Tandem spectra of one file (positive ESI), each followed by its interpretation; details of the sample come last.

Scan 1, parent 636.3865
'69.068': 4 = C5H9+
'81.069': 13 = C6H9+
'83.085': 6 = C6H11+
'95.084': 12 = C7H11+
'97.100': 12 = C7H13+
'109.101': 6 = C8H13+
'111.117': 8 = C8H15+
'121.100': 31 = C9H13+
'123.116': 4 = C9H15+
'135.116': 8
'139.111': 46 = C9H15O+
'157.122': 2
'167.106': 2
'185.117': 26 = C10H17O3+
'203.128': 14 = C10H19O4+
'219.211': 4 = C16H27+
'237.221': 8 = C16H29O+
'241.143': 13 = C13H21O4+
'280.263': 9 = C18H34NO+
'311.259': 5
'495.367': 100 = C29H51O6+
'636.387': 58 = C31H59NO10P+ (precursor)
Interpretation: The ion is C31H59NO10P+. Class: Glycerophospholipids. (p = 0.94). Retention time: 13.3 min.

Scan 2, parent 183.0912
'115.054': 26 = C9H7+
'129.069': 1 = C10H9+
'142.065': 6 = C10H8N+
'156.081': 1 = C11H10N+
'168.068': 6 = C11H8N2+•
'183.091': 100 = C12H11N2+ (precursor)
Interpretation: Best structure, with high confidence: Harman, Cc1nccc2c1[nH]c1ccccc12 (C12H10N2, [M+H]+). Class: Harmala alkaloids. (p = 0.92). Retention time: 5.4 min.
Candidates for C12H10N2 [M+H]+, with the chance of each: Harman, Cc1nccc2c1[nH]c1ccccc12 92% | not listed 8%

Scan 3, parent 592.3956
'71.084': 10 = C5H11+
'81.069': 20 = C6H9+
'95.085': 11 = C7H11+
'109.101': 5 = C8H13+
'123.116': 10 = C9H15+
'141.127': 26 = C9H17O+
'149.133': 3
'215.164': 4 = C12H23O3+
'280.264': 9
'451.378': 100 = C28H51O4+
'592.396': 10 = C30H59NO8P+ (precursor)
Interpretation: phosphatidylethanolamine; PE 25:1; C30H58NO8P; [M+H]+. Only the total of carbons and double bonds is known. Retention time: 16.3 min.

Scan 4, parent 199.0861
'127.053': 3
'154.065': 58 = C11H8N+
'181.076': 100 = C12H9N2+
'199.087': 49 = C12H11N2O+ (precursor)
Interpretation: Ion C12H11N2O+, likely [M+H]+ of C12H10N2O; structure open. (p = 0.95). Retention time: 4.8 min.

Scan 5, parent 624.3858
'81.069': 6 = C6H9+
'95.084': 6 = C7H11+
'97.101': 6 = C7H13+
'109.100': 5 = C8H13+
'121.101': 7 = C9H13+
'135.116': 6
'149.132': 3
'171.065': 10
'237.223': 8
'255.159': 10 = C14H23O4+
'280.265': 8
'311.259': 7
'365.269': 27 = C22H37O4+
'393.299': 6 = C24H41O4+
'407.317': 4
'483.368': 100 = C28H51O6+
'622.029': 47
'624.387': 43 = C30H59NO10P+ (precursor)
Interpretation: The ion is C30H59NO10P+. Class: Glycerophospholipids. (p = 0.95). Retention time: 13.6 min.

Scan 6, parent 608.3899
'69.069': 7 = C5H9+
'81.069': 11 = C6H9+
'83.084': 6 = C6H11+
'95.085': 12 = C7H11+
'97.100': 12 = C7H13+
'109.100': 5 = C8H13+
'111.116': 6 = C8H15+
'121.101': 21 = C9H13+
'135.116': 8
'139.111': 18 = C9H15O+
'149.132': 3
'157.122': 2
'213.149': 4
'237.221': 5 = C16H29O+
'280.264': 6
'467.373': 100 = C28H51O5+
'608.392': 41 = C30H59NO9P+ (precursor)
Interpretation: The ion is C30H59NO9P+. Class: Glycerophospholipids. (p = 0.95). Retention time: 13.1 min.

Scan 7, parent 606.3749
'83.084': 10 = C6H11+
'95.085': 16 = C7H11+
'109.101': 62 = C8H13+
'111.116': 4 = C8H15+
'121.101': 7 = C9H13+
'135.116': 9
'155.107': 15
'180.138': 5 = C11H18NO+
'280.264': 8 = C18H34NO+
'465.357': 100 = C28H49O5+
'588.367': 15
'606.376': 40 = C30H57NO9P+ (precursor)
Interpretation: The ion is C30H57NO9P+. Class: Glycerophospholipids. (p = 0.97). Retention time: 13.6 min.

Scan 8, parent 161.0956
'91.054': 11 = C7H7+
'105.069': 25 = C8H9+
'115.054': 5 = C9H7+
'121.064': 29 = C8H9O+
'131.049': 28 = C9H7O+
'146.073': 30 = C10H10O+•
'161.096': 100 = C11H13O+ (precursor)
Interpretation: The ion is C11H13O+. (p = 0.96). Retention time: 10.2 min.

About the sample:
Species: Pseudoalteromonas
Acquired on: impact II
Extract: Lyophilized
Medium: broth
Strain: DL2-2.2
Data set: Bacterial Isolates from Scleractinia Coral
